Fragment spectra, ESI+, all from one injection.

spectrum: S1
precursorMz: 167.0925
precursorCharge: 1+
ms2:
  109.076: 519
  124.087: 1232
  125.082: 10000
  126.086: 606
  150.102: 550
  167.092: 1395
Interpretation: Ion formula C7H11N4O+; adduct and structure open. Likely class: Organonitrogen compounds. Confidence 0.98. RT = 456 s.
Assigned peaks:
167.092 C7H11N4O+ precursor
125.082 C5H9N4+ loss of C2H2O
124.087 C6H10N3+ loss of HNCO
109.076 C6H9N2+ loss of CH2N2O

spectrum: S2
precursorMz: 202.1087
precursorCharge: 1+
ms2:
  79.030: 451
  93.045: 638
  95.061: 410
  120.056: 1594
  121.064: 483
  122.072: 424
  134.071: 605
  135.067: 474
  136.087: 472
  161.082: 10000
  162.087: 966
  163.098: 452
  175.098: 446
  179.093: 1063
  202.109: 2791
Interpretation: Ion formula C10H12N5+; adduct and structure open. Confidence 0.99. RT = 454 s.
Assigned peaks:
202.109 C10H12N5+ precursor
175.098 C9H11N4+ loss of HCN
163.098 C8H11N4+ loss of C2HN
161.082 C8H9N4+ loss of C2H3N
136.087 C7H10N3+ loss of C3H2N2
134.071 C7H8N3+ loss of C3H4N2
122.072 C6H8N3+ loss of C4H4N2
120.056 C6H6N3+ loss of C4H6N2
95.061 C5H7N2+
93.045 C5H5N2+
79.030 C4H3N2+

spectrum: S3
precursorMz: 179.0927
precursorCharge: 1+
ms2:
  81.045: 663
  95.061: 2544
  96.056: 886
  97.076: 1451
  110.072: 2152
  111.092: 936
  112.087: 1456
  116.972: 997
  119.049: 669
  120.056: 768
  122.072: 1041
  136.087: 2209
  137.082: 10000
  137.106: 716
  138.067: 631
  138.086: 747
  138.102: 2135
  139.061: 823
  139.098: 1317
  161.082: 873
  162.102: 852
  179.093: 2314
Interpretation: Ion formula C8H11N4O+; adduct and structure open. Confidence 0.96. RT = 460 s.
Assigned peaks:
179.093 C8H11N4O+ precursor
161.082 C8H9N4+ loss of H2O
139.061 C5H7N4O+ loss of C3H4
138.067 C6H8N3O+ loss of C2H3N
137.082 C6H9N4+ loss of C2H2O
136.087 C7H10N3+ loss of HNCO
122.072 C6H8N3+ loss of C2H3NO
120.056 C6H6N3+ loss of C2H5NO
112.087 C5H10N3+ loss of C3HNO
111.092 C6H11N2+ loss of C2N2O
110.072 C5H8N3+ loss of C3H3NO
97.076 C5H9N2+ loss of C3H2N2O
96.056 C4H6N3+ loss of C4H5NO
95.061 C5H7N2+ loss of C3H4N2O
81.045 C4H5N2+ loss of C4H6N2O

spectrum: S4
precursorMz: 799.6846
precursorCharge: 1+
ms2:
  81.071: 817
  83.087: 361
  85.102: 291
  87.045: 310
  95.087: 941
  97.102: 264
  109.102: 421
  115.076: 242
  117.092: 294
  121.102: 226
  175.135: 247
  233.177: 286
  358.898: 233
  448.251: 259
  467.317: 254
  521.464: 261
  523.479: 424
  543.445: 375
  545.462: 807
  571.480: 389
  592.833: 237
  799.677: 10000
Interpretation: No confident match or formula. RT = 448 s

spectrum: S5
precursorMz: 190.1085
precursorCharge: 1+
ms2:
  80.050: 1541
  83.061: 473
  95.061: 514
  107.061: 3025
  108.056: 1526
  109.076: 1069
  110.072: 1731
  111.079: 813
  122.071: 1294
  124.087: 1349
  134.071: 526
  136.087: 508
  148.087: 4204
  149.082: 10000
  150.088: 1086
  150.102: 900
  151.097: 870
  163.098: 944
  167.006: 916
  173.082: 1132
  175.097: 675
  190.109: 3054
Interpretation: Ion formula C9H12N5+; adduct and structure open. Confidence 0.97. RT = 447 s.
Assigned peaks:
190.109 C9H12N5+ precursor
173.082 C9H9N4+ loss of NH3
163.098 C8H11N4+ loss of HCN
151.097 C7H11N4+ loss of C2HN
150.102 C8H12N3+ loss of CN2
149.082 C7H9N4+ loss of C2H3N
148.087 C8H10N3+ loss of CH2N2
136.087 C7H10N3+ loss of C2H2N2
134.071 C7H8N3+ loss of C2H4N2
124.087 C6H10N3+ loss of C3H2N2
122.071 C6H8N3+ loss of C3H4N2
110.072 C5H8N3+ loss of C4H4N2
109.076 C6H9N2+ loss of C3H3N3
108.056 C5H6N3+ loss of C4H6N2
107.061 C6H7N2+ loss of C3H5N3
95.061 C5H7N2+ loss of C4H5N3
83.061 C4H7N2+
80.050 C5H6N+

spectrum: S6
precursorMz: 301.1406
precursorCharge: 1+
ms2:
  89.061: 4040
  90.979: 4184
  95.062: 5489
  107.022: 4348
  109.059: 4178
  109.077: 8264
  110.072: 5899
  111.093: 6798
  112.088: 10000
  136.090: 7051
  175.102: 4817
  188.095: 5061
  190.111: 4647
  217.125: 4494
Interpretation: Unknown. RT = 452 s

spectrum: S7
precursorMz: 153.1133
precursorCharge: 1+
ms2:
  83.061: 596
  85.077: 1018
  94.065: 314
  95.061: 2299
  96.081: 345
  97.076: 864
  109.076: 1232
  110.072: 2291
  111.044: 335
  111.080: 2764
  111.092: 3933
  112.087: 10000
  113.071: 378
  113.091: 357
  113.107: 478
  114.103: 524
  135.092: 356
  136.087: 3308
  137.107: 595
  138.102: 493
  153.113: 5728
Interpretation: Ion formula C7H13N4+; adduct and structure open. Confidence 1.00. RT = 437 s.
Assigned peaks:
153.113 C7H13N4+ precursor
136.087 C7H10N3+ loss of NH3
114.103 C5H12N3+ loss of C2HN
113.107 C6H13N2+ loss of CN2
112.087 C5H10N3+ loss of C2H3N
111.092 C6H11N2+ loss of CH2N2
110.072 C5H8N3+ loss of C2H5N
109.076 C6H9N2+ loss of CH4N2
97.076 C5H9N2+ loss of C2H4N2
95.061 C5H7N2+ loss of C2H6N2
85.077 C4H9N2+ loss of C3H4N2
83.061 C4H7N2+ loss of C3H6N2

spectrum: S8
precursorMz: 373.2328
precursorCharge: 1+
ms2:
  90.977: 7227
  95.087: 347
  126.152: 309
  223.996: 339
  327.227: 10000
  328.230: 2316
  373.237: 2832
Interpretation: Unknown. RT = 455 s

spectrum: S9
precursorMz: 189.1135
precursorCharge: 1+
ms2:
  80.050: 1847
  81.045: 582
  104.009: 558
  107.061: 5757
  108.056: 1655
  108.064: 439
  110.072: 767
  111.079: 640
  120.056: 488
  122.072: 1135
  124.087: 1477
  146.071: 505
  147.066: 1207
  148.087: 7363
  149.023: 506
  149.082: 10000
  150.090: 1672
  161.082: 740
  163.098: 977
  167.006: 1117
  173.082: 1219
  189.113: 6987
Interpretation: Best ion formula, uncertain: C10H13N4+. Confidence 0.88. RT = 449 s.
Assigned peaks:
189.113 C10H13N4+ precursor
173.082 C9H9N4+ loss of CH4
163.098 C8H11N4+ loss of C2H2
161.082 C8H9N4+ loss of C2H4
150.090 C7H10N4+•
149.082 C7H9N4+ loss of C3H4
148.087 C8H10N3+ loss of C2H3N
147.066 C7H7N4+ loss of C3H6
146.071 C8H8N3+ loss of C2H5N
124.087 C6H10N3+ loss of C4H3N
122.072 C6H8N3+ loss of C4H5N
120.056 C6H6N3+ loss of C4H7N
110.072 C5H8N3+ loss of C5H5N
108.056 C5H6N3+ loss of C5H7N
107.061 C6H7N2+ loss of C4H6N2
81.045 C4H5N2+
80.050 C5H6N+

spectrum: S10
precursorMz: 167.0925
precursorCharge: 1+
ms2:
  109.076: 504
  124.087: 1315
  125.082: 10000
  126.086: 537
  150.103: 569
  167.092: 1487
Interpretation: Ion formula C7H11N4O+; adduct and structure open. Likely class: Organonitrogen compounds. Confidence 0.98. RT = 450 s.
Assigned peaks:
167.092 C7H11N4O+ precursor
125.082 C5H9N4+ loss of C2H2O
124.087 C6H10N3+ loss of HNCO
109.076 C6H9N2+ loss of CH2N2O

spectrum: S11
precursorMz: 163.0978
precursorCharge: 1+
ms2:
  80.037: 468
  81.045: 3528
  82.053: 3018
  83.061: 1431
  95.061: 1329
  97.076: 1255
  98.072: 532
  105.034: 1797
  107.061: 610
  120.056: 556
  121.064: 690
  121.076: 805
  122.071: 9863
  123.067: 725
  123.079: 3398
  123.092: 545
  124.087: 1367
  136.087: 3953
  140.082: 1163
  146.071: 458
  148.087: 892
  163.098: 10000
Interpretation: Ion formula C8H11N4+; adduct and structure open. Confidence 1.00. RT = 454 s.
Assigned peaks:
163.098 C8H11N4+ precursor
146.071 C8H8N3+ loss of NH3
136.087 C7H10N3+ loss of HCN
124.087 C6H10N3+ loss of C2HN
122.071 C6H8N3+ loss of C2H3N
121.076 C7H9N2+ loss of CH2N2
120.056 C6H6N3+ loss of C2H5N
107.061 C6H7N2+ loss of C2H4N2
98.072 C4H8N3+ loss of C4H3N
97.076 C5H9N2+ loss of C3H2N2
95.061 C5H7N2+ loss of C3H4N2
83.061 C4H7N2+ loss of C4H4N2
81.045 C4H5N2+ loss of C4H6N2

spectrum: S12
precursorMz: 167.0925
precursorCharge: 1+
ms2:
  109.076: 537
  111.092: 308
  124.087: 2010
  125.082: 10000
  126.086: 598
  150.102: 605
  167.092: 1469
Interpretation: Ion formula C7H11N4O+; adduct and structure open. Likely class: Organonitrogen compounds. Confidence 0.98. RT = 439 s.
Assigned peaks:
167.092 C7H11N4O+ precursor
125.082 C5H9N4+ loss of C2H2O
124.087 C6H10N3+ loss of HNCO
109.076 C6H9N2+ loss of CH2N2O

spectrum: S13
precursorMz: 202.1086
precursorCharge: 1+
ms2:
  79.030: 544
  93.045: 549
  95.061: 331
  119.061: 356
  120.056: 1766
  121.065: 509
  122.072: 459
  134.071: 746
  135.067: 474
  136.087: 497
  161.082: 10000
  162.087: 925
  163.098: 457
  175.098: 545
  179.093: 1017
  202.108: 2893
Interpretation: Ion formula C10H12N5+; adduct and structure open. Confidence 0.99. RT = 448 s.
Assigned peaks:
202.108 C10H12N5+ precursor
175.098 C9H11N4+ loss of HCN
163.098 C8H11N4+ loss of C2HN
161.082 C8H9N4+ loss of C2H3N
136.087 C7H10N3+ loss of C3H2N2
134.071 C7H8N3+ loss of C3H4N2
122.072 C6H8N3+ loss of C4H4N2
120.056 C6H6N3+ loss of C4H6N2
93.045 C5H5N2+
79.030 C4H3N2+

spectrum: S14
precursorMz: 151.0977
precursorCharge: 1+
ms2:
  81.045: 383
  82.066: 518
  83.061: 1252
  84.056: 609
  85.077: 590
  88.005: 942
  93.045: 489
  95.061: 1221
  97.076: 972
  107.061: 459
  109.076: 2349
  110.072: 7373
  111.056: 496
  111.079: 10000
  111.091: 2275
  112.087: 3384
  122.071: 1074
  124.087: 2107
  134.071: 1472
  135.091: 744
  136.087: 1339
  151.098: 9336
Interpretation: Ion formula C7H11N4+; adduct and structure open. Confidence 0.99. RT = 448 s.
Assigned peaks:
151.098 C7H11N4+ precursor
134.071 C7H8N3+ loss of NH3
124.087 C6H10N3+ loss of HCN
122.071 C6H8N3+ loss of CH3N
112.087 C5H10N3+ loss of C2HN
111.091 C6H11N2+ loss of CN2
110.072 C5H8N3+ loss of C2H3N
109.076 C6H9N2+ loss of CH2N2
107.061 C6H7N2+ loss of CH4N2
97.076 C5H9N2+ loss of C2H2N2
95.061 C5H7N2+ loss of C2H4N2
93.045 C5H5N2+ loss of C2H6N2
85.077 C4H9N2+ loss of C3H2N2
84.056 C3H6N3+ loss of C4H5N
83.061 C4H7N2+ loss of C3H4N2
82.066 C5H8N+ loss of C2H3N3

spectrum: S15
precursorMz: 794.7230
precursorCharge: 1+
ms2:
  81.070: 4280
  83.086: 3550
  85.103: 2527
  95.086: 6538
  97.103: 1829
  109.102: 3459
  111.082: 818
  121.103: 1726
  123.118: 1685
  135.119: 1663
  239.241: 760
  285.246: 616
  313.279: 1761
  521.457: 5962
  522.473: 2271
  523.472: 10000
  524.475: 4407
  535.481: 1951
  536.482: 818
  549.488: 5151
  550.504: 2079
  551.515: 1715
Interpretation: triacylglycerol; TG 46:1; C49H92O6; [M+NH4]+. Sum composition; the individual chains are not resolved. RT = 442 s.
Assigned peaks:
549.488 C35H65O4+
523.472 C33H63O4+
521.457 C33H61O4+
109.102 C8H13+
95.086 C7H11+
83.086 C6H11+
81.070 C6H9+

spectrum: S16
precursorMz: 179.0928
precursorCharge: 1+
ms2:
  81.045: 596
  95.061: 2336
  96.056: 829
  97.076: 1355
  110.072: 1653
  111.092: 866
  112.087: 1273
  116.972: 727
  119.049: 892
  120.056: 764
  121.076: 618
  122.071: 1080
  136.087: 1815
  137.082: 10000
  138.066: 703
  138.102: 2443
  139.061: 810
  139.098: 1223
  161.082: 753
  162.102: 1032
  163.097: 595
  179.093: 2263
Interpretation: Ion formula C8H11N4O+; adduct and structure open. Confidence 0.96. RT = 441 s.
Assigned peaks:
179.093 C8H11N4O+ precursor
161.082 C8H9N4+ loss of H2O
139.061 C5H7N4O+ loss of C3H4
138.066 C6H8N3O+ loss of C2H3N
137.082 C6H9N4+ loss of C2H2O
136.087 C7H10N3+ loss of HNCO
122.071 C6H8N3+ loss of C2H3NO
121.076 C7H9N2+ loss of CH2N2O
120.056 C6H6N3+ loss of C2H5NO
112.087 C5H10N3+ loss of C3HNO
111.092 C6H11N2+ loss of C2N2O
110.072 C5H8N3+ loss of C3H3NO
97.076 C5H9N2+ loss of C3H2N2O
96.056 C4H6N3+ loss of C4H5NO
95.061 C5H7N2+ loss of C3H4N2O
81.045 C4H5N2+ loss of C4H6N2O

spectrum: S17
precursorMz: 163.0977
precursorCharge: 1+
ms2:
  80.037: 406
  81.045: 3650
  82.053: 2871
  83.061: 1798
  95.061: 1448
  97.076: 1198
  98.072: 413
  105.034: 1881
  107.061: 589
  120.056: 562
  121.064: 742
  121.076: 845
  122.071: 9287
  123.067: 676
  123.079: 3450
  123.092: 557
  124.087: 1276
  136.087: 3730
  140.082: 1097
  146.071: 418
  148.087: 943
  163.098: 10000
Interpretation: Ion formula C8H11N4+; adduct and structure open. Confidence 1.00. RT = 448 s.
Assigned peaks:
163.098 C8H11N4+ precursor
146.071 C8H8N3+ loss of NH3
136.087 C7H10N3+ loss of HCN
124.087 C6H10N3+ loss of C2HN
122.071 C6H8N3+ loss of C2H3N
121.076 C7H9N2+ loss of CH2N2
120.056 C6H6N3+ loss of C2H5N
107.061 C6H7N2+ loss of C2H4N2
98.072 C4H8N3+ loss of C4H3N
97.076 C5H9N2+ loss of C3H2N2
95.061 C5H7N2+ loss of C3H4N2
83.061 C4H7N2+ loss of C4H4N2
81.045 C4H5N2+ loss of C4H6N2

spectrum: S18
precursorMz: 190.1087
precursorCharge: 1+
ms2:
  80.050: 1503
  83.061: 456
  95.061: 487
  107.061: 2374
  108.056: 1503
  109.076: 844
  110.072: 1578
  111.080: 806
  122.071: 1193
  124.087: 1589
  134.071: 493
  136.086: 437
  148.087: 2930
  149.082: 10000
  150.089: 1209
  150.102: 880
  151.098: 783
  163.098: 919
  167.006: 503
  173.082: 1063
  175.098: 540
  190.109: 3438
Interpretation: Ion formula C9H12N5+; adduct and structure open. Confidence 0.99. RT = 455 s.
Assigned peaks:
190.109 C9H12N5+ precursor
173.082 C9H9N4+ loss of NH3
163.098 C8H11N4+ loss of HCN
151.098 C7H11N4+ loss of C2HN
150.102 C8H12N3+ loss of CN2
149.082 C7H9N4+ loss of C2H3N
148.087 C8H10N3+ loss of CH2N2
136.086 C7H10N3+ loss of C2H2N2
134.071 C7H8N3+ loss of C2H4N2
124.087 C6H10N3+ loss of C3H2N2
122.071 C6H8N3+ loss of C3H4N2
110.072 C5H8N3+ loss of C4H4N2
109.076 C6H9N2+ loss of C3H3N3
108.056 C5H6N3+ loss of C4H6N2
107.061 C6H7N2+ loss of C3H5N3
95.061 C5H7N2+ loss of C4H5N3
83.061 C4H7N2+
80.050 C5H6N+

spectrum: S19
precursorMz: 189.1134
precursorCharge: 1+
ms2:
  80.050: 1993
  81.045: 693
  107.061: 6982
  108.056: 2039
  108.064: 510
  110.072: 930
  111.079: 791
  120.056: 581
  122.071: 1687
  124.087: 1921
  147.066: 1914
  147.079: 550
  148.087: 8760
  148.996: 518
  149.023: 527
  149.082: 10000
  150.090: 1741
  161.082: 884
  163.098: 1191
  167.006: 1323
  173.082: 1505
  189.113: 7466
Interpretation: Best ion formula, uncertain: C10H13N4+. Confidence 0.88. RT = 442 s.
Assigned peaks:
189.113 C10H13N4+ precursor
173.082 C9H9N4+ loss of CH4
163.098 C8H11N4+ loss of C2H2
161.082 C8H9N4+ loss of C2H4
150.090 C7H10N4+•
149.082 C7H9N4+ loss of C3H4
148.087 C8H10N3+ loss of C2H3N
147.066 C7H7N4+ loss of C3H6
124.087 C6H10N3+ loss of C4H3N
122.071 C6H8N3+ loss of C4H5N
120.056 C6H6N3+ loss of C4H7N
110.072 C5H8N3+ loss of C5H5N
108.056 C5H6N3+ loss of C5H7N
107.061 C6H7N2+ loss of C4H6N2
81.045 C4H5N2+
80.050 C5H6N+

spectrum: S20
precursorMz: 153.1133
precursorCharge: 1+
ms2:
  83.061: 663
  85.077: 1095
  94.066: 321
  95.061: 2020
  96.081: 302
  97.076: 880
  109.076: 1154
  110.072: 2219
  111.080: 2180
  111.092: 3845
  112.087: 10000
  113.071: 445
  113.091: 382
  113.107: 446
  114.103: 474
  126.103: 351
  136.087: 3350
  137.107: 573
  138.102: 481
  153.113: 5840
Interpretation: Ion formula C7H13N4+; adduct and structure open. Confidence 1.00. RT = 459 s.
Assigned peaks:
153.113 C7H13N4+ precursor
136.087 C7H10N3+ loss of NH3
114.103 C5H12N3+ loss of C2HN
113.107 C6H13N2+ loss of CN2
112.087 C5H10N3+ loss of C2H3N
111.092 C6H11N2+ loss of CH2N2
110.072 C5H8N3+ loss of C2H5N
109.076 C6H9N2+ loss of CH4N2
97.076 C5H9N2+ loss of C2H4N2
95.061 C5H7N2+ loss of C2H6N2
85.077 C4H9N2+ loss of C3H4N2
83.061 C4H7N2+ loss of C3H6N2

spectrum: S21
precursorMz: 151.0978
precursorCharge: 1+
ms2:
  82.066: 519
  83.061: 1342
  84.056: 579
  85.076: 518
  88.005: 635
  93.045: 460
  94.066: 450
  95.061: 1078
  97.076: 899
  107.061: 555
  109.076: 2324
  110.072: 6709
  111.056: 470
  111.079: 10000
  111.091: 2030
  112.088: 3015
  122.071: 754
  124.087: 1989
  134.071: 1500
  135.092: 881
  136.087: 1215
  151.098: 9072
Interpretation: Ion formula C7H11N4+; adduct and structure open. Confidence 0.99. RT = 454 s.
Assigned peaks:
151.098 C7H11N4+ precursor
134.071 C7H8N3+ loss of NH3
124.087 C6H10N3+ loss of HCN
122.071 C6H8N3+ loss of CH3N
112.088 C5H10N3+ loss of C2HN
111.091 C6H11N2+ loss of CN2
110.072 C5H8N3+ loss of C2H3N
109.076 C6H9N2+ loss of CH2N2
107.061 C6H7N2+ loss of CH4N2
97.076 C5H9N2+ loss of C2H2N2
95.061 C5H7N2+ loss of C2H4N2
94.066 C6H8N+ loss of CH3N3
93.045 C5H5N2+ loss of C2H6N2
85.076 C4H9N2+ loss of C3H2N2
84.056 C3H6N3+ loss of C4H5N
83.061 C4H7N2+ loss of C3H4N2
82.066 C5H8N+ loss of C2H3N3

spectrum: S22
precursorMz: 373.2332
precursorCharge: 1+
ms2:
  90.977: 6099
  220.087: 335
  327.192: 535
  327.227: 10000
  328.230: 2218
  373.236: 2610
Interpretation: Unassigned. RT = 449 s

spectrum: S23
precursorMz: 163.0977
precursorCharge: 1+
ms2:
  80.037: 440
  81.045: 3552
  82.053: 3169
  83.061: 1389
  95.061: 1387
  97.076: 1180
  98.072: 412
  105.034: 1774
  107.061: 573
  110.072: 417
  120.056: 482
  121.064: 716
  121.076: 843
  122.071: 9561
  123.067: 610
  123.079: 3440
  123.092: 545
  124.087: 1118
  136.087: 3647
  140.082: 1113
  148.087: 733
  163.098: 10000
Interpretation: Ion formula C8H11N4+; adduct and structure open. Confidence 1.00. RT = 460 s.
Assigned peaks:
163.098 C8H11N4+ precursor
136.087 C7H10N3+ loss of HCN
124.087 C6H10N3+ loss of C2HN
122.071 C6H8N3+ loss of C2H3N
121.076 C7H9N2+ loss of CH2N2
120.056 C6H6N3+ loss of C2H5N
110.072 C5H8N3+ loss of C3H3N
107.061 C6H7N2+ loss of C2H4N2
98.072 C4H8N3+ loss of C4H3N
97.076 C5H9N2+ loss of C3H2N2
95.061 C5H7N2+ loss of C3H4N2
83.061 C4H7N2+ loss of C4H4N2
81.045 C4H5N2+ loss of C4H6N2

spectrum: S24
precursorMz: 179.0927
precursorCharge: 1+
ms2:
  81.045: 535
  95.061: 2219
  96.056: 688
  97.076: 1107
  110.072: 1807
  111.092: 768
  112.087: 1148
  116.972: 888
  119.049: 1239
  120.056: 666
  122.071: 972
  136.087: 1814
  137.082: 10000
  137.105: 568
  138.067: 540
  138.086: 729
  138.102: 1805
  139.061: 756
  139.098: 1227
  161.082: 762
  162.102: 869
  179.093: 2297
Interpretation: Ion formula C8H11N4O+; adduct and structure open. Confidence 0.96. RT = 447 s.
Assigned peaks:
179.093 C8H11N4O+ precursor
161.082 C8H9N4+ loss of H2O
139.061 C5H7N4O+ loss of C3H4
137.082 C6H9N4+ loss of C2H2O
136.087 C7H10N3+ loss of HNCO
122.071 C6H8N3+ loss of C2H3NO
120.056 C6H6N3+ loss of C2H5NO
112.087 C5H10N3+ loss of C3HNO
111.092 C6H11N2+ loss of C2N2O
110.072 C5H8N3+ loss of C3H3NO
97.076 C5H9N2+ loss of C3H2N2O
96.056 C4H6N3+ loss of C4H5NO
95.061 C5H7N2+ loss of C3H4N2O
81.045 C4H5N2+ loss of C4H6N2O

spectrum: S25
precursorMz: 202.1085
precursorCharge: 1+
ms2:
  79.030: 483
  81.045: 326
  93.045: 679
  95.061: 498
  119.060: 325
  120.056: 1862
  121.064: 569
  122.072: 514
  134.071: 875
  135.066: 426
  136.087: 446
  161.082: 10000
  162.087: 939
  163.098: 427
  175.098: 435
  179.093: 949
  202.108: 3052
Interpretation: Ion formula C10H12N5+; adduct and structure open. Confidence 0.99. RT = 442 s.
Assigned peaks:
202.108 C10H12N5+ precursor
175.098 C9H11N4+ loss of HCN
163.098 C8H11N4+ loss of C2HN
161.082 C8H9N4+ loss of C2H3N
136.087 C7H10N3+ loss of C3H2N2
134.071 C7H8N3+ loss of C3H4N2
122.072 C6H8N3+ loss of C4H4N2
120.056 C6H6N3+ loss of C4H6N2
95.061 C5H7N2+
93.045 C5H5N2+
79.030 C4H3N2+

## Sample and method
Listed for the study as a whole: Homo sapiens, environmental samples
MS platform: Orbitrap (Q-Exactive)
Study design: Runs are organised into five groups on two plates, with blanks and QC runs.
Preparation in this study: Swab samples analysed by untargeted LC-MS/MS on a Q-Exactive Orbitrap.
Material: swab
